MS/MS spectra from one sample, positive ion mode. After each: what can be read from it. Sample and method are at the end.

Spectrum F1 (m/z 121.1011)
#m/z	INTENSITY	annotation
53.0388	16	C4H5+ (C5H8 lost)
79.0542	56	C6H7+ (C3H6 lost)
91.0541	65	C7H7+ (C2H6 lost)
93.0446	25
93.0698	100	C7H9+ (C2H4 lost)
94.0399	29
95.0490	27
103.0541	17
105.0697	56	C8H9+ (CH4 lost)
121.1011	22	C9H13+ (precursor)
Assignment: Composition C9H13+; not identified further. (p = 1.00). RT = 3.3 min

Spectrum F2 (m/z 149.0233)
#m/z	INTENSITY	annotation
65.0387	14	C5H5+ (C3O3 lost)
93.0698	10
93.1072	6
107.9058	13
121.0283	40	C7H5O2+ (CO lost)
121.0397	10
143.9273	10
149.0234	100	C8H5O3+ (precursor)
Assignment: Composition C8H5O3+; not identified further. (p = 1.00). RT = 3.3 min

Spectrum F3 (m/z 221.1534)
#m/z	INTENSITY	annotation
83.0854	28	C6H11+ (C8H10O2 lost)
107.0854	28	C8H11+ (C6H10O2 lost)
111.0803	100	C7H11O+ (C7H10O lost)
121.0646	74	C8H9O+ (C6H12O lost)
137.0960	39	C9H13O+ (C5H8O lost)
153.0908	53	C9H13O2+ (C5H8 lost)
165.0908	34	C10H13O2+ (C4H8 lost)
175.1479	64	C13H19+ (CH2O2 lost)
193.1585	62	C13H21O+ (CO lost)
221.1532	47	C14H21O2+ (precursor)
Assignment: Composition C14H21O2+; not identified further. (p = 1.00). RT = 3.3 min

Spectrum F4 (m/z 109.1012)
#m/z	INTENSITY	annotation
53.0388	5	C4H5+ (C4H8 lost)
55.0545	10	C4H7+ (C4H6 lost)
65.0387	6	C5H5+ (C3H8 lost)
67.0543	100	C5H7+ (C3H6 lost)
67.9349	6
69.0699	5	C5H9+ (C3H4 lost)
79.0542	26	C6H7+ (C2H6 lost)
81.0698	50	C6H9+ (C2H4 lost)
94.0412	7
109.1011	46	C8H13+ (precursor)
Assignment: Composition C8H13+; not identified further. (p = 1.00). RT = 3.3 min

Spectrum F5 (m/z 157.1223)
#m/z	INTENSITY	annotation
55.0545	25	C4H7+ (C5H10O2 lost)
57.0701	68	C4H9+ (C5H8O2 lost)
59.0493	39	C3H7O+ (C6H10O lost)
69.0699	68	C5H9+ (C4H8O2 lost)
97.0648	26	C6H9O+ (C3H8O lost)
97.1011	100	C7H13+ (C2H4O2 lost)
101.0597	22	C5H9O2+ (C4H8 lost)
111.1168	69	C8H15+ (CH2O2 lost)
115.0753	26	C6H11O2+ (C3H6 lost)
157.1221	43	C9H17O2+ (precursor)
Assignment: C9H17O2+; most likely C9H16O2 as [M+H]+. No structure assigned. (p = 0.93). RT = 3.4 min

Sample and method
Organism: Bacteroides thetaiotaomicron
Preparation in this study: Bacterial cultures grown anaerobically in minimal medium with alkyne palmitic acid or 13C-labelled precursors; lipids analysed by LC-MS/MS on Q Exactive HF (ddMS2) and TSQ Quantis (PRM), positive mode.
Treatment: alkyne palmitic acid
Method: positive mode, data-dependent MS2
Strain: VPI-5482
Genotype: wild type
Dataset: Labeled B. thetaiotaomicron sphingolipids and host systems
Repository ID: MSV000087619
